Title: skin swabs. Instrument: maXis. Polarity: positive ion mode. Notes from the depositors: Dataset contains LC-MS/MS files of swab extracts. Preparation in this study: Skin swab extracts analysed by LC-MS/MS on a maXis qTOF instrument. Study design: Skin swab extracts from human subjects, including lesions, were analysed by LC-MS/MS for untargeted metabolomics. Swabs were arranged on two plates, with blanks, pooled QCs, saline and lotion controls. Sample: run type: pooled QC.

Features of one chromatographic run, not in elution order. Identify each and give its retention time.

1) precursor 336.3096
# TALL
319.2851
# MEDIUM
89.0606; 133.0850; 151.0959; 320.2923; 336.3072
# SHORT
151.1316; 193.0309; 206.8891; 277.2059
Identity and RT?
Composition C18H42NO4+; not identified further. This ion alone may not settle the call. (p = 0.90). RT 6.7 min.
Peak assignments: 151.0959 C6H15O4+ loss of C12H27N; 319.2851 C18H39O4+ loss of NH3; 336.3072 precursor

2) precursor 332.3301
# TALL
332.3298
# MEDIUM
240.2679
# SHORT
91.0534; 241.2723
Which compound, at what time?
[M]+ of C23H42N: Benzyl-dimethyl-tetradecylammonium, CCCCCCCCCCCCCC[N+](C)(C)Cc1ccccc1, or an isomer much like it. Likely class: Benzene and substituted derivatives. (p = 0.97). RT 6.4 min.
Peak assignments: 91.0534 C7H7+; 240.2679 C16H34N+ loss of C7H8; 332.3298 precursor
Structure candidates for C23H42N [M]+, most likely first: Benzyl-dimethyl-tetradecylammonium, CCCCCCCCCCCCCC[N+](C)(C)Cc1ccccc1, p=0.97; none of these, p=0.03

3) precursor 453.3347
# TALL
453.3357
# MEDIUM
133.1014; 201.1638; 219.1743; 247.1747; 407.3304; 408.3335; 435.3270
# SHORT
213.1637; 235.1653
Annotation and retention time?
Composition C30H45O3+; not identified further. (p = 0.93). RT 5.0 min.
Peak assignments: 133.1014 C10H13+; 201.1638 C15H21+; 213.1637 C16H21+; 219.1743 C15H23O+; 407.3304 C29H43O+ loss of CH2O2; 435.3270 C30H43O2+ loss of H2O; 453.3357 precursor
Structure candidates, most likely first: euscaphic acid, CC1CCC2(C(=O)O)CCC3(C)C(=CCC4C5(C)CC(O)C(O)C(C)(C)C5CCC43C)C2C1(C)O as [M+H-2H2O]+, p=0.06; Sculponeatic acid, CC1(C)C=C(CO)C2(C)C1CCC1(C)C2CC=C2C3C(O)C(C)(C)CCC3(C(=O)O)CCC21C as [M+H-H2O]+, p=0.04; none of these, p=0.90

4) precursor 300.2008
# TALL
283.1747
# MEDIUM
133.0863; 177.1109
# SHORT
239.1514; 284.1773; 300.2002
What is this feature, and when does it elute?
Composition C12H30NO7+; not identified further. This ion alone may not settle the call. (p = 0.91). RT 2.1 min.
Peak assignments: 133.0863 C6H13O3+ loss of C6H17NO4; 283.1747 C12H27O7+ loss of NH3; 300.2002 precursor

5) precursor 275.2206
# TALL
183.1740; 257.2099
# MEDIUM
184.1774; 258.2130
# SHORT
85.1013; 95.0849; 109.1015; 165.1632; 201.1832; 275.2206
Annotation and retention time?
Composition C15H31O4+; not identified further. Likely class: Glycerolipids. (p = 1.00). RT 5.8 min.
Peak assignments: 85.1013 C6H13+ loss of C9H18O4; 95.0849 C7H11+ loss of C8H20O4; 109.1015 C8H13+ loss of C7H18O4; 165.1632 C12H21+ loss of C3H10O4; 183.1740 C12H23O+ loss of C3H8O3; 201.1832 C12H25O2+ loss of C3H6O2; 257.2099 C15H29O3+ loss of H2O; 275.2206 precursor

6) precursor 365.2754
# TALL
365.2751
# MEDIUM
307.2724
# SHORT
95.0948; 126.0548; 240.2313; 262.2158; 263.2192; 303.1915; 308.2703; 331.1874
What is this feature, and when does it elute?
[M+Na]+ of C19H38N2O3: Lauramidopropyl betaine, CCCCCCCCCCCC(=O)NCCC[N+](C)(C)CC(=O)[O-], or an isomer much like it. (p = 1.00). RT 4.6 min.
Peak assignments: 126.0548 C6H8NO2+; 240.2313 C15H30NO+ loss of C4H8NNaO2; 365.2751 precursor
Structure candidates for C19H38N2O3 [M+Na]+, most likely first: Lauramidopropyl betaine, CCCCCCCCCCCC(=O)NCCC[N+](C)(C)CC(=O)[O-], p=1.00; none of these, p=0.00

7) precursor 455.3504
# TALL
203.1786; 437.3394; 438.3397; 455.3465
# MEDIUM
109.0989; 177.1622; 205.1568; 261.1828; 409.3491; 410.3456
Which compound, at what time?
Composition C30H47O3+; not identified further. (p = 0.99). RT 7.5 min.
Peak assignments: 177.1622 C13H21+; 203.1786 C15H23+; 205.1568 C14H21O+; 261.1828 C17H25O2+ loss of C13H22O; 409.3491 C29H45O+ loss of CH2O2; 437.3394 C30H45O2+ loss of H2O; 455.3465 precursor

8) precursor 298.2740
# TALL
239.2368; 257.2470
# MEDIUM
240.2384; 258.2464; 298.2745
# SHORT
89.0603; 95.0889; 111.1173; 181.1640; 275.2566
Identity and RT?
Composition C18H36NO2+; not identified further. (p = 0.95). RT 7.7 min.
Peak assignments: 111.1173 C8H15+ loss of C10H21NO2; 239.2368 C16H31O+ loss of C2H5NO; 257.2470 C16H33O2+ loss of C2H3N; 298.2745 precursor

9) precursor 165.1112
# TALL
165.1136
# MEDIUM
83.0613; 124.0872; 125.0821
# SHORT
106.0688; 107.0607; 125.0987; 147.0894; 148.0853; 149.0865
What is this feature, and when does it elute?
Composition C8H13N4+; not identified further. (p = 1.00). RT 10.0 min.
Peak assignments: 83.0613 C4H7N2+ loss of C4H6N2; 107.0607 C6H7N2+ loss of C2H6N2; 124.0872 C6H10N3+ loss of C2H3N; 125.0821 C5H9N4+ loss of C3H4; 148.0853 C8H10N3+ loss of NH3; 165.1136 precursor

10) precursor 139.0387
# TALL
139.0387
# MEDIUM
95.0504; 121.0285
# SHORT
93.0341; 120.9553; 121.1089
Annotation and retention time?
Composition C7H7O3+; not identified further. May be an in-source fragment. (p = 1.00). RT 4.2 min.
Peak assignments: 93.0341 C6H5O+ loss of CH2O2; 95.0504 C6H7O+ loss of CO2; 121.0285 C7H5O2+ loss of H2O; 139.0387 precursor

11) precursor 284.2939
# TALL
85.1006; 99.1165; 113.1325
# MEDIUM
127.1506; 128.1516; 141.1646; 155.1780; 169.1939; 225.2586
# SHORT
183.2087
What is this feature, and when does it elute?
Composition C18H38NO+; not identified further. (p = 0.99). RT 8.0 min.
Peak assignments: 85.1006 C6H13+ loss of C12H25NO; 99.1165 C7H15+ loss of C11H23NO; 113.1325 C8H17+ loss of C10H21NO; 141.1646 C10H21+ loss of C8H17NO; 155.1780 C11H23+ loss of C7H15NO; 169.1939 C12H25+ loss of C6H13NO; 183.2087 C13H27+ loss of C5H11NO; 225.2586 C16H33+ loss of C2H5NO

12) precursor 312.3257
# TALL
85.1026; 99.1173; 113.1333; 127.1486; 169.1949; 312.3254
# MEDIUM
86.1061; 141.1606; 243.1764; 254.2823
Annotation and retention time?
Composition C20H42NO+; not identified further. (p = 0.98). RT 8.6 min.
Peak assignments: 85.1026 C6H13+; 99.1173 C7H15+; 113.1333 C8H17+ loss of C12H25NO; 127.1486 C9H19+ loss of C11H23NO; 169.1949 C12H25+ loss of C8H17NO; 254.2823 C17H36N+ loss of C3H6O; 312.3254 precursor

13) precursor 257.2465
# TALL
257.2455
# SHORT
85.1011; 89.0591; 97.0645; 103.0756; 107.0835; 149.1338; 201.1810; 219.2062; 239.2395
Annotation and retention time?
Composition C16H33O2+; not identified further. Likely class: Fatty Acyls. (p = 1.00). RT 7.6 min.
Peak assignments: 85.1011 C6H13+ loss of C10H20O2; 97.0645 C6H9O+ loss of C10H24O; 103.0756 C5H11O2+ loss of C11H22; 107.0835 C8H11+ loss of C8H22O2; 257.2455 precursor
Structure candidates for C16H32O2 [M+H]+, most likely first: Methyl pentadecanoate, CCCCCCCCCCCCCCC(=O)OC, p=0.46; Palmitic acid, CCCCCCCCCCCCCCCC(=O)O, p=0.03; none of these, p=0.51

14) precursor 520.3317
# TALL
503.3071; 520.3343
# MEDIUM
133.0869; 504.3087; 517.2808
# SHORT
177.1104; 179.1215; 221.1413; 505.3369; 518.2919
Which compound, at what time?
Composition C22H50NO12+; not identified further. This ion alone may not settle the call. (p = 0.97). RT 2.8 min.
Peak assignments: 133.0869 C6H13O3+; 177.1104 C8H17O4+; 503.3071 C22H47O12+ loss of NH3; 520.3343 precursor

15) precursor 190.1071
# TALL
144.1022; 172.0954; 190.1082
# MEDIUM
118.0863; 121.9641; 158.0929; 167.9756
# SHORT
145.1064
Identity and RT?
Composition C8H16NO4+; not identified further. Likely class: Carboxylic acids and derivatives. (p = 1.00). RT 2.1 min.
Peak assignments: 118.0863 C5H12NO2+ loss of C3H4O2; 144.1022 C7H14NO2+ loss of CH2O2; 172.0954 C8H14NO3+ loss of H2O; 190.1082 precursor

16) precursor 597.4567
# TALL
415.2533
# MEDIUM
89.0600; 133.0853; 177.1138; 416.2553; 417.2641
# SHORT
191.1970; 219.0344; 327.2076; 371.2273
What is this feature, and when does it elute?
Ion C31H65O10+, likely [M+H]+ of C31H64O10; structure open. Likely class: Organooxygen compounds. (p = 0.91). RT 6.9 min.
Peak assignments: 89.0600 C4H9O2+; 133.0853 C6H13O3+; 177.1138 C8H17O4+; 219.0344 C4H11O10+; 371.2273 C16H35O9+; 415.2533 C18H39O10+ loss of C13H26
Structure candidates for C31H64O10 [M+H]+, most likely first: CCCCCCCCCCCC(C)OCCOCCOCCOCCOCCOCCOCCOCCOCCO (in silico), p=0.07; CCCCCCCCCCCCCOCCOCCOCCOCCOCCOCCOCCOCCOCCO, p=0.06; CCCCCCCC(CCCCC)OCCOCCOCCOCCOCCOCCOCCOCCOCCO, p=0.04; none of these, p=0.83

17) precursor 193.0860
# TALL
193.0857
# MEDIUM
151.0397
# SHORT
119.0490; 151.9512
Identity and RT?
Composition C11H13O3+; not identified further. (p = 0.96). RT 2.5 min.
Peak assignments: 119.0490 C8H7O+ loss of C3H6O2; 151.0397 C8H7O3+ loss of C3H6; 193.0857 precursor
Structure candidates for C11H12O3 [M+H]+, most likely first: 2,3-dihydro-2-methyl-5-methoxy-benzopyran-4-one, COc1cccc2c1C(=O)CC(C)O2, p=0.10; 3-but-3-en-2-yl-4-hydroxybenzoic acid, C=CC(C)c1cc(C(=O)O)ccc1O, p=0.05; none of these, p=0.85
